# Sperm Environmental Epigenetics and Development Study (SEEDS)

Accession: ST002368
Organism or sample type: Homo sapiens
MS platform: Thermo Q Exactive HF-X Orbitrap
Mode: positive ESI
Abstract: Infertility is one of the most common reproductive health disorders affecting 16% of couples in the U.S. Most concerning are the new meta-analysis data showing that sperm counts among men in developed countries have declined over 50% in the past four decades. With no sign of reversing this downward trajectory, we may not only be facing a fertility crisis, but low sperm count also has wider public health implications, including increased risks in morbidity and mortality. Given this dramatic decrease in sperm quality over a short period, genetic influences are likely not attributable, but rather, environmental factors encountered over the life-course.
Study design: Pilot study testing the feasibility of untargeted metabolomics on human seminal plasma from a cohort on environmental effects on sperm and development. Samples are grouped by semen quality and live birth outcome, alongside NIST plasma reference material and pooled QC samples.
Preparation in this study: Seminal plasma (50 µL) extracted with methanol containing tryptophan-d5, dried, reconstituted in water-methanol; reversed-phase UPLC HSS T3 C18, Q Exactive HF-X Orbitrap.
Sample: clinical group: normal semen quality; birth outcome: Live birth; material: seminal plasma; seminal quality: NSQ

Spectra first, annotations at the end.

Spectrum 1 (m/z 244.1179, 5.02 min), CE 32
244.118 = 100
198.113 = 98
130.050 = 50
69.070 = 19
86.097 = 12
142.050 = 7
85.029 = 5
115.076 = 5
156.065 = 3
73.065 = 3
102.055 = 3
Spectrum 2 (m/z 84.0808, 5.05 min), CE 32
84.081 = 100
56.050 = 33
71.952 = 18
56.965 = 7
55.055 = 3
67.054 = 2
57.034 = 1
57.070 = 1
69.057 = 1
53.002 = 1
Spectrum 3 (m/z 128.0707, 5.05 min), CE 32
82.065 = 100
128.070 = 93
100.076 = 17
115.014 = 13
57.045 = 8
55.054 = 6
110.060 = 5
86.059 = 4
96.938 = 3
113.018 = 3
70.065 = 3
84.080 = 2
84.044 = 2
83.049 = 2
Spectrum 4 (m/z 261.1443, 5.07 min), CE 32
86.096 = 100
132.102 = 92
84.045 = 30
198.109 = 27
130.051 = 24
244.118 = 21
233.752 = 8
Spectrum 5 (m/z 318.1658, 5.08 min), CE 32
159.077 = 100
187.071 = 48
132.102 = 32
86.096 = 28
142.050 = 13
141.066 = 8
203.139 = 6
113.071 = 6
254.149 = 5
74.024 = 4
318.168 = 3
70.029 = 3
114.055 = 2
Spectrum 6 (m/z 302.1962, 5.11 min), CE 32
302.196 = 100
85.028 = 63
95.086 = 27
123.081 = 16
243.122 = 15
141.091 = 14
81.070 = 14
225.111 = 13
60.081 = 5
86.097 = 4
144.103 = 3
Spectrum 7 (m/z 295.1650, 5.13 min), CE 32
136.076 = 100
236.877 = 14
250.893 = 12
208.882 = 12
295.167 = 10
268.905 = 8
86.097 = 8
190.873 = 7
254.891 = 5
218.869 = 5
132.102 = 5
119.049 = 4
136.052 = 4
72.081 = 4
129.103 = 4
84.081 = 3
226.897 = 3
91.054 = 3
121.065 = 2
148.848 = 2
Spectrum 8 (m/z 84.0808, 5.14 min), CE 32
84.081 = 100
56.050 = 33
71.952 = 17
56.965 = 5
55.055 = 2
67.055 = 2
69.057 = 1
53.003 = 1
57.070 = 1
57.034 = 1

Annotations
1 (244.1179): The ion is C11H18NO5+. Class: Carboxylic acids and derivatives.
Peak assignments: 244.118: C11H18NO5+ precursor; 198.113: C10H16NO3+ (loss of CH2O2); 142.050: C6H8NO3+; 130.050: C5H8NO3+; 115.076: C6H11O2+; 86.097: C5H12N+; 85.029: C4H5O2+; 69.070: C5H9+
2 (84.0808): The ion is C5H10N+.
Peak assignments: 84.081: C5H10N+ precursor; 67.054: C5H7+ (loss of NH3); 56.050: C3H6N+ (loss of C2H4); 55.055: C4H7+ (loss of CH3N)
Structure candidates, most likely first: 0.09 Prolinol, OCC1CCCN1 as [M+H-H2O]+; 0.09 piperidin-3-ol, OC1CCCNC1 as [M+H-H2O]+; 0.05 Tetrahydropyridine, C1=CNCCC1 as [M+H]+; 0.77 none of these
3 (128.0707): The ion is C6H10NO2+. Class: Carboxylic acids and derivatives. May be an in-source fragment.
Peak assignments: 128.070: C6H10NO2+ precursor; 110.060: C6H8NO+ (loss of H2O); 100.076: C5H10NO+ (loss of CO); 86.059: C4H8NO+ (loss of C2H2O); 82.065: C5H8N+ (loss of CH2O2); 55.054: C4H7+ (loss of C2H3NO2)
4 (261.1443): C11H20N2O5, seen as [M+H]+. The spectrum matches gamma-Glutamylleucine, CC(C)CC(NC(=O)CCC(N)C(=O)O)C(=O)O (MSI level 2). No standard was run, so an isomer is possible. Compound class: Organic acids and derivatives > Carboxylic acids and derivatives.
Peak assignments: 244.118: C11H18NO5+ (loss of NH3); 132.102: C6H14NO2+; 130.051: C5H8NO3+; 86.096: C5H12N+; 84.045: C4H6NO+
5 (318.1658): C13H24N3O6+; most likely C13H23N3O6 as [M+H]+. No structure assigned. Class: Polypeptides.
Peak assignments: 318.168: C13H24N3O6+ precursor; 203.139: C9H19N2O3+; 187.071: C7H11N2O4+; 159.077: C6H11N2O3+; 142.050: C6H8NO3+; 141.066: C6H9N2O2+; 132.102: C6H14NO2+; 113.071: C5H9N2O+; 86.096: C5H12N+
Structure candidates for C13H23N3O6 [M+H]+, most likely first: 0.18 Asp-Ala-Leu, CC(C)CC(NC(=O)C(C)NC(=O)C(N)CC(=O)O)C(=O)O; 0.11 Asp-Ala-Ile, CCC(C)C(NC(=O)C(C)NC(=O)C(N)CC(=O)O)C(=O)O; 0.71 none of these
6 (302.1962): Level 3: CAR 8:1;O | C15H27NO5 | [M+H]+.
Peak assignments: 302.196: C15H28NO5+ precursor; 144.103: C7H14NO2+; 141.091: C8H13O2+; 123.081: C8H11O+; 95.086: C7H11+; 86.097: C5H12N+; 85.028: C4H5O2+; 81.070: C6H9+; 60.081: C3H10N+
7 (295.1650): C15H23N2O4+; most likely C15H22N2O4 as [M+H]+. No structure assigned. Class: Carboxylic acids and derivatives.
Peak assignments: 295.167: C15H23N2O4+ precursor; 136.076: C8H10NO+; 132.102: C6H14NO2+; 119.049: C8H7O+; 86.097: C5H12N+
8 (84.0808): The ion is C5H10N+.
Peak assignments: 84.081: C5H10N+ precursor; 67.055: C5H7+ (loss of NH3); 56.050: C3H6N+ (loss of C2H4); 55.055: C4H7+ (loss of CH3N)
Structure candidates, most likely first: 0.09 Prolinol, OCC1CCCN1 as [M+H-H2O]+; 0.09 piperidin-3-ol, OC1CCCNC1 as [M+H-H2O]+; 0.05 Tetrahydropyridine, C1=CNCCC1 as [M+H]+; 0.77 none of these
